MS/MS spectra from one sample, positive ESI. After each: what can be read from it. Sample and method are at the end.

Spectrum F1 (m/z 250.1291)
s, 30-100% at m/z 232.1180 [C10H18NO5+ loss of H2O]; 186.1125 [C9H16NO3+ loss of CH2O2 + H2O]; 214.1074 [C10H16NO4+ loss of 2 H2O].
m, 10-30% at m/z 204.1231 [C9H18NO4+ loss of CH2O2]; 168.1020 [C9H14NO2+ loss of CH6O4].
w, 0-10% at m/z 131.0578; 250.1288 [C10H20NO6+ (precursor)]; 84.0814 [C5H10N+]; 196.0969 [C10H14NO3+ loss of 3 H2O]; 130.0864 [C6H12NO2+]; 118.0865; 150.0914 [C9H12NO+]; 114.0917 [C6H12NO+]; 87.0321; 178.0625; 160.0517; 101.0601; 85.0290 [C4H5O2+]; 102.0918 [C5H12NO+]; 87.0445; 86.0970 [C5H12N+]; 115.0393; 100.0761; 126.0915 [C7H12NO+]; 178.0864; 97.0289 [C5H5O2+]; 160.0970; 112.0761; 172.0967.
-> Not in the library, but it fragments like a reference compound (CC(C)CC(NC(C=O)C(O)C(O)C(O)CO)C(=O)O) offset by -44.0262 = -C2H4O. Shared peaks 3, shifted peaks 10. Likely C10H19NO6, observed as [M+H]+. The formula is firmer than the structure. RT = 0.4 min

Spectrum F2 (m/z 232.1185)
s, 30-100% at m/z 186.1127 [C9H16NO3+ loss of CH2O2]; 232.1182 [C10H18NO5+ (precursor)].
m, 10-30% at m/z 214.1076 [C10H16NO4+ loss of H2O]; 168.1021 [C9H14NO2+ loss of CH2O2 + H2O]; 131.0580; 204.1233 [C9H18NO4+ loss of CO].
w, 0-10% at m/z 84.0815 [C5H10N+]; 87.0321; 150.0916 [C9H12NO+ loss of CH6O4]; 196.0969 [C10H14NO3+ loss of 2 H2O]; 118.0866 [C5H12NO2+]; 130.0865 [C6H12NO2+]; 86.0971; 87.0446; 114.0918; 129.1026; 160.0284; 152.0709; 112.0762; 85.0290; 114.0553; 126.0916; 128.0709; 142.0178; 115.0393; 116.0710; 172.0967; 102.0919; 100.0761; 198.0764; 173.0920; 214.0720; 142.0865; 86.0607; 101.0604; 98.0604.
-> Composition C10H18NO5+; not identified further. Class: Carboxylic acids and derivatives. Estimated probability 1.00. RT = 0.4 min

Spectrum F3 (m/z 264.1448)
s, 30-100% at m/z 200.1283 [C10H18NO3+ loss of CH2O2 + H2O]; 246.1337 [C11H20NO5+ loss of H2O]; 228.1230 [C11H18NO4+ loss of 2 H2O].
m, 10-30% at m/z 218.1388 [C10H20NO4+ loss of CH2O2]; 86.0971 [C5H12N+]; 182.1177 [C10H16NO2+ loss of CH6O4]; 246.0989; 131.0579; 228.0881.
w, 0-10% at m/z 144.1020 [C7H14NO2+]; 264.1440 [C11H22NO6+ (precursor)]; 98.0969 [C6H12N+]; 132.1021 [C6H14NO2+]; 210.0774; 174.0671; 84.0814; 98.0606; 87.0447 [C4H7O2+]; 87.0321; 114.0553 [C5H8NO2+]; 128.1072 [C7H14NO+]; 210.1125 [C11H16NO3+ loss of 3 H2O]; 164.1070 [C10H14NO+]; 192.0781; 133.0321; 232.1182; 236.0806; 116.1073 [C6H14NO+]; 164.0230; 126.0552 [C6H8NO2+]; 85.0290 [C4H5O2+]; 81.0342; 128.0709; 192.0546; 130.0865; 204.0872.
-> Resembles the [M+H]+ spectrum of a known compound (CC(C)CC(NC(C=O)C(O)C(O)C(O)CO)C(=O)O, m/z 294.1547); the precursor differs by -CH2O. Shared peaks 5, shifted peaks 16. So [M+H]+ of C11H21NO6. The formula is firmer than the structure. RT = 0.4 min

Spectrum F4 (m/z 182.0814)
s, 30-100% at m/z 136.0758 [C8H10NO+ loss of CH2O2]; 182.0810 [C9H12NO3+ (precursor)]; 165.0547 [C9H9O3+ loss of NH3]; 96.0449 [C5H6NO+ loss of C4H6O2]; 123.0443 [C7H7O2+ loss of C2H5NO]; 87.0446 [C4H7O2+ loss of C5H5NO].
m, 10-30% at m/z 119.0494 [C8H7O+ loss of CH5NO2]; 147.0441 [C9H7O2+ loss of H2O + NH3]; 138.0550 [C7H8NO2+ loss of C2H4O].
w, 0-10% at m/z 164.0703 [C9H10NO2+ loss of H2O]; 91.0548 [C7H7+ loss of C2H5NO3]; 136.0218; 137.0295; 95.0497; 120.0447; 159.0502; 154.0325; 154.0864; 137.0462; 164.0568; 85.0290; 110.0604; 131.0554; 122.0604; 121.0651; 129.0549; 124.0397; 164.1061; 118.0657; 75.0448.
-> Composition C9H12NO3+; not identified further. Estimated probability 1.00. RT = 0.4 min

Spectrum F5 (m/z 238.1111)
s, 30-100% at m/z 89.0425 [C4H9S+]; 220.1003 [C9H18NO3S+ loss of H2O]; 202.0898 [C9H16NO2S+ loss of 2 H2O]; 146.0813 [C6H12NO3+ loss of C3H8OS].
m, 10-30% at m/z 238.1107 [C9H20NO4S+ (precursor)]; 128.0708 [C6H10NO2+]; 106.0690 [C4H12NS+].
w, 0-10% at m/z 184.0791; 154.0863; 81.0342; 110.0605; 136.0758; 118.0690; 178.0896; 172.0967; 87.0447.
-> C9H20NO4S+; most likely C9H19NO4S as [M+H]+. No structure assigned. Class: Organooxygen compounds. Estimated probability 0.98. RT = 0.4 min.
Ranked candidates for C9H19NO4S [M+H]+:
  CSCCCNCC(=O)C(O)C(O)CO (in silico) (0.19)
  none of these (0.81)

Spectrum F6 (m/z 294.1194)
s, 30-100% at m/z 138.0551 [C7H8NO2+]; 276.1077 [C11H18NO7+ loss of H2O]; 258.0973 [C11H16NO6+ loss of 2 H2O]; 230.1025 [C10H16NO5+ loss of CH2O2 + H2O]; 294.1179 [C11H20NO8+ (precursor)].
m, 10-30% at m/z 126.0552 [C6H8NO2+]; 168.0656 [C8H10NO3+]; 144.0656 [C6H10NO3+]; 98.0605 [C5H8NO+]; 111.0444 [C6H7O2+]; 186.0763 [C8H12NO4+]; 248.1128 [C10H18NO6+ loss of CH2O2]; 276.1433; 212.0918 [C10H14NO4+ loss of CH6O4]; 182.0813 [C9H12NO3+]; 230.1378.
w, 0-10% at m/z 96.0449 [C5H6NO+]; 150.0914 [C9H12NO+]; 84.0450 [C4H6NO+]; 86.0970 [C5H12N+]; 84.0814 [C5H10N+]; 164.0706 [C9H10NO2+]; 196.0969 [C10H14NO3+ loss of CH6O5]; 258.1329; 240.0866 [C11H14NO5+ loss of 3 H2O]; 132.1020 [C6H14NO2+]; 97.0289 [C5H5O2+]; 87.0446 [C4H7O2+]; 86.0607 [C4H8NO+]; 248.1492; 130.0864 [C6H12NO2+]; 144.1018 [C7H14NO2+]; 114.0917 [C6H12NO+]; 128.0708; 89.0425; 140.0706.
-> C11H20NO8+; most likely C11H19NO8 as [M+H]+. No structure assigned. Estimated probability 0.98. RT = 0.4 min.
Ranked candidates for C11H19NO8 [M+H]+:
  N-Acetylmuramic Acid, CC(=O)NC1C(O)OC(CO)C(O)C1OC(C)C(=O)O (0.26)
  CC(=O)NC1C(O)OC(CO)C(O)C1OC(=O)C(C)O (0.04)
  CC(=O)N(C(=O)C(C)O)C1C(O)OC(CO)C(O)C1O (in silico) (0.03)
  none of these (0.67)

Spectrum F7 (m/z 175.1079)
s, 30-100% at m/z 129.1024 [C6H13N2O+ loss of CH2O2]; 118.0866 [C5H12NO2+ loss of C2H3NO].
w, 0-10% at m/z 84.9603; 112.0761 [C6H10NO+ loss of CH5NO2]; 175.1080 [C7H15N2O3+ (precursor)]; 157.0969; 115.0870; 116.0710; 147.0329; 165.0435; 87.0447; 102.9707.
-> Composition C7H15N2O3+; not identified further. Estimated probability 1.00. RT = 0.5 min

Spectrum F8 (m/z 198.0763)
s, 30-100% at m/z 198.0763 [C9H12NO4+ (precursor)]; 112.0397 [C5H6NO2+ loss of C4H6O2]; 162.0551 [C9H8NO2+ loss of 2 H2O]; 87.0447 [C4H7O2+]; 180.0657 [C9H10NO3+ loss of H2O]; 134.0602 [C8H8NO+ loss of CH2O2 + H2O].
m, 10-30% at m/z 152.0706 [C8H10NO2+ loss of CH2O2]; 136.0759 [C8H10NO+ loss of CH2O3].
w, 0-10% at m/z 180.1017; 84.0814 [C5H10N+]; 85.0767; 126.0552; 162.0910; 124.0760; 170.0811; 124.0396; 152.1071; 154.0501; 114.0918; 138.0663; 116.0710; 110.0717; 139.0393; 181.0492; 96.0450; 138.0551; 114.0556; 106.0653; 135.0444; 110.0602; 167.0766; 156.0763; 140.0710; 79.0548; 108.0449.
-> Composition C9H12NO4+; not identified further. Estimated probability 0.99. RT = 0.5 min

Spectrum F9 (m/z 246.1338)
s, 30-100% at m/z 200.1284 [C10H18NO3+ loss of CH2O2]; 246.1339 [C11H20NO5+ (precursor)].
m, 10-30% at m/z 86.0971 [C5H12N+]; 228.1231 [C11H18NO4+ loss of H2O]; 131.0580; 182.1178 [C10H16NO2+ loss of CH2O2 + H2O]; 218.1389 [C10H20NO4+ loss of CO].
w, 0-10% at m/z 87.0322; 98.0970 [C6H12N+]; 129.1026; 114.0553 [C5H8NO2+]; 164.1071; 132.1023; 144.1020; 210.1124; 115.0394; 84.0814; 85.0291; 88.1127; 128.1075; 87.0443; 88.0400; 108.0449; 157.0974; 126.0553; 100.1127; 190.0714; 96.0449; 140.1073; 154.0500; 116.1072.
-> Composition C11H20NO5+; not identified further. Estimated probability 1.00. RT = 0.5 min

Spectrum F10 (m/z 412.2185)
s, 30-100% at m/z 232.1546 [C11H22NO4+]; 88.1127 [C5H14N+]; 394.2078 [C17H32NO9+ loss of H2O].
m, 10-30% at m/z 376.1971 [C17H30NO8+ loss of 2 H2O]; 214.1441 [C11H20NO3+].
w, 0-10% at m/z 412.2181 [C17H34NO10+ (precursor)]; 100.1126 [C6H14N+]; 85.0292 [C4H5O2+]; 127.0395 [C6H7O3+]; 86.0971; 97.0292; 196.1334; 202.1441; 176.0916; 358.1870; 99.0447; 84.0815; 250.1645; 145.0498; 296.0993; 166.1229; 81.0341; 89.1160; 189.1232; 152.0568; 250.1106; 110.0718; 130.0864; 116.0711.
-> Best ion formula, uncertain: C17H34NO10+. Estimated probability 0.82. RT = 0.6 min

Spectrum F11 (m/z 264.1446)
s, 30-100% at m/z 200.1283 [C10H18NO3+ loss of CH2O2 + H2O]; 246.1337 [C11H20NO5+ loss of H2O]; 228.1232 [C11H18NO4+ loss of 2 H2O].
m, 10-30% at m/z 218.1389 [C10H20NO4+ loss of CH2O2]; 86.0971 [C5H12N+]; 131.0579; 182.1178 [C10H16NO2+ loss of CH6O4].
w, 0-10% at m/z 264.1446 [C11H22NO6+ (precursor)]; 132.1021 [C6H14NO2+]; 98.0970 [C6H12N+]; 87.0321; 128.1073 [C7H14NO+]; 210.1126 [C11H16NO3+ loss of 3 H2O]; 144.1021 [C7H14NO2+]; 114.0553 [C5H8NO2+]; 164.1071 [C10H14NO+]; 100.1126; 88.0399 [C3H6NO2+]; 85.0290 [C4H5O2+]; 190.0714 [C7H12NO5+ loss of C4H10O]; 166.1230 [C10H16NO+ loss of CH6O5]; 115.0395; 108.0449; 96.0450; 126.0550 [C6H8NO2+].
-> Level 3: related to the [M+H]+ ion of a known compound, CC(C)CC(NC(C=O)C(O)C(O)C(O)CO)C(=O)O, with -CH2O (-30.0106 Da). (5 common, 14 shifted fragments) Ion C11H22NO6+, neutral C11H21NO6. The formula is firmer than the structure. RT = 0.6 min

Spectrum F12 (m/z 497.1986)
s, 30-100% at m/z 138.0552 [C7H8NO2+]; 204.0869 [C8H14NO5+ HexNAc oxonium]; 126.0553 [C6H8NO2+]; 168.0658 [C8H10NO3+]; 186.0764 [C8H12NO4+].
m, 10-30% at m/z 144.0658 [C6H10NO3+]; 84.0451 [C4H6NO+].
w, 0-10% at m/z 276.1079 [C11H18NO7+ (*C1C(CO)OC(O)C(NC(C)=O)C1OC(C)C(=O)O)]; 88.1127; 96.0450; 98.0606 [C5H8NO+]; 222.0976; 202.1441; 220.1544; 109.0290; 81.0342; 203.1470.
-> Neutral formula C19H32N2O13 ([M+H]+); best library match (NAG)(NAM)-None, SMILES CC(=O)NC1C(OC2C(CO)OC(O)C(NC(C)=O)C2OC(C)C(=O)O)OC(CO)C(O)C1O. Regioisomers cannot be ruled out by MS2. RT = 0.6 min

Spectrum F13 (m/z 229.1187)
s, 30-100% at m/z 229.1185 [C10H17N2O4+ (precursor)]; 211.1079 [C10H15N2O3+ loss of H2O]; 193.0974 [C10H13N2O2+ loss of 2 H2O].
m, 10-30% at m/z 175.0868 [C10H11N2O+ loss of 3 H2O]; 212.0919 [C10H14NO4+ loss of NH3]; 151.0867 [C8H11N2O+ loss of C2H6O3]; 147.0918 [C9H11N2+ loss of CH6O4].
w, 0-10% at m/z 133.0762 [C8H9N2+ loss of C2H8O4]; 163.0867 [C9H11N2O+ loss of CH6O3]; 165.1024 [C9H13N2O+ loss of CH2O2 + H2O]; 184.0971 [C9H14NO3+ loss of CH3NO]; 181.0973 [C9H13N2O2+ loss of CH4O2]; 121.0763 [C7H9N2+]; 116.0710 [C5H10NO2+]; 145.0762 [C9H9N2+ loss of CH8O4]; 84.0815 [C5H10N+]; 167.0818 [C8H11N2O2+ loss of C2H6O2]; 139.0867; 149.0710; 114.0552; 135.0919; 132.0684; 137.0709; 157.0762; 86.0607; 134.0843; 147.1163; 130.0655; 212.1274; 142.0866; 137.1074; 86.0969; 114.0920; 107.0606; 146.0833; 169.0975.
-> C10H17N2O4+; most likely C10H16N2O4 as [M+H]+. No structure assigned. Estimated probability 1.00. RT = 0.6 min

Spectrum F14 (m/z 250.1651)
s, 30-100% at m/z 232.1546 [C11H22NO4+ loss of H2O].
m, 10-30% at m/z 250.1653 [C11H24NO5+ (precursor)]; 214.1440 [C11H20NO3+ loss of 2 H2O].
w, 0-10% at m/z 176.0920 [C7H14NO4+ loss of C4H10O]; 100.1127 [C6H14N+]; 232.1214; 88.1127 [C5H14N+]; 186.1126; 166.1229 [C10H16NO+ loss of CH8O4]; 174.0776; 214.1079; 204.1238; 162.1028; 130.1229 [C7H16NO+]; 218.1033.
-> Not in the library, but it fragments like *NC(C=O)C(O)C(O)C(O)CO with * = one 10:1 alkyl chain offset by -68.0626 = -C5H8. 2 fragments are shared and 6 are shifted. Ion C11H24NO5+, neutral C11H23NO5. The scaffold is a hypothesis. RT = 0.6 min

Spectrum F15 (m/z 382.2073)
s, 30-100% at m/z 202.1441 [C10H20NO3+]; 364.1969 [C16H30NO8+ loss of H2O]; 88.1127 [C5H14N+].
m, 10-30% at m/z 382.2060 [C16H32NO9+ (precursor)]; 220.1547 [C10H22NO4+]; 85.0291 [C4H5O2+]; 146.0814 [C6H12NO3+]; 184.1335 [C10H18NO2+].
w, 0-10% at m/z 127.0394 [C6H7O3+]; 159.0768; 97.0291; 100.1127; 166.1230; 145.0496; 232.1548; 162.0552; 346.1870; 110.0720; 84.0815; 99.0449; 128.0709; 81.0343; 109.0290; 99.0557; 142.1226; 130.1227; 159.0279; 160.1336; 214.1438; 132.0657.
-> C16H32NO9+; most likely C16H31NO9 as [M+H]+. No structure assigned. Estimated probability 0.93. RT = 0.6 min

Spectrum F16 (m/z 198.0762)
s, 30-100% at m/z 198.0764 [C9H12NO4+ (precursor)].
m, 10-30% at m/z 152.0708 [C8H10NO2+ loss of CH2O2]; 170.0814 [C8H12NO3+ loss of CO]; 124.0760 [C7H10NO+ loss of C2H2O3]; 180.0656 [C9H10NO3+ loss of H2O].
w, 0-10% at m/z 114.0554 [C5H8NO2+ loss of C4H4O2]; 116.0710 [C5H10NO2+ loss of C4H2O2]; 126.0552 [C6H8NO2+ loss of C3H4O2]; 162.0550 [C9H8NO2+ loss of 2 H2O]; 112.0398 [C5H6NO2+ loss of C4H6O2]; 180.1005; 81.0342 [C5H5O+]; 134.0603 [C8H8NO+ loss of CH2O2 + H2O]; 152.1069; 166.0499 [C8H8NO3+ loss of CH4O]; 136.0758 [C8H10NO+ loss of CH2O3]; 110.0606 [C6H8NO+ loss of C3H4O3]; 108.0447 [C6H6NO+ loss of C3H6O3]; 84.0814 [C5H10N+]; 138.0551 [C7H8NO2+ loss of C2H4O2]; 110.0718; 87.0446 [C4H7O2+]; 154.0499 [C7H8NO3+ loss of C2H4O]; 96.0813 [C6H10N+]; 140.0706 [C7H10NO2+ loss of C2H2O2]; 84.0450 [C4H6NO+]; 98.0605 [C5H8NO+]; 111.0446 [C6H7O2+ loss of C3H5NO2]; 81.0705 [C6H9+]; 124.0398; 128.0711; 79.0550; 181.0495; 162.0915; 139.0393; 86.0607.
-> Composition C9H12NO4+; not identified further. Estimated probability 1.00. RT = 0.6 min

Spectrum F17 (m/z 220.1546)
s, 30-100% at m/z 202.1439 [C10H20NO3+ loss of H2O].
m, 10-30% at m/z 146.0813 [C6H12NO3+ loss of C4H10O]; 220.1545 [C10H22NO4+ (precursor)].
w, 0-10% at m/z 100.1126; 130.1229; 88.1127; 142.1228; 160.1333; 132.0657; 184.1333; 85.0290.
-> Composition C10H22NO4+; not identified further. Estimated probability 1.00. RT = 0.6 min

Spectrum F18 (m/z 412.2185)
s, 30-100% at m/z 232.1546 [C11H22NO4+]; 394.2076 [C17H32NO9+ loss of H2O].
m, 10-30% at m/z 376.1970 [C17H30NO8+ loss of 2 H2O]; 214.1440 [C11H20NO3+].
w, 0-10% at m/z 88.1127 [C5H14N+]; 412.2179 [C17H34NO10+ (precursor)]; 100.1126 [C6H14N+]; 85.0291 [C4H5O2+]; 176.0921 [C7H14NO4+]; 120.0812 [C8H10N+]; 127.0393 [C6H7O3+]; 166.0864; 166.1228; 196.1335; 99.0447; 202.1437; 145.0497; 97.0290; 86.0972; 189.1235; 81.0342; 250.1652; 358.1859; 84.0817; 170.1174; 158.0815.
-> Best ion formula, uncertain: C17H34NO10+. Class: Organooxygen compounds. Estimated probability 0.82. RT = 0.6 min

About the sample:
Species: Mus musculus
MS platform: Q Exactive
Preparation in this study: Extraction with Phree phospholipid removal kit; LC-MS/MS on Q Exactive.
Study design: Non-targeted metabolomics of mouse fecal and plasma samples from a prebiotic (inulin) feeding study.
Treatment: inulin prebiotic
Extract: Phree phospholipid removal kit
Material: feces
Study: Plasma and Fecal Samples
Keywords: metabolomics, plasma
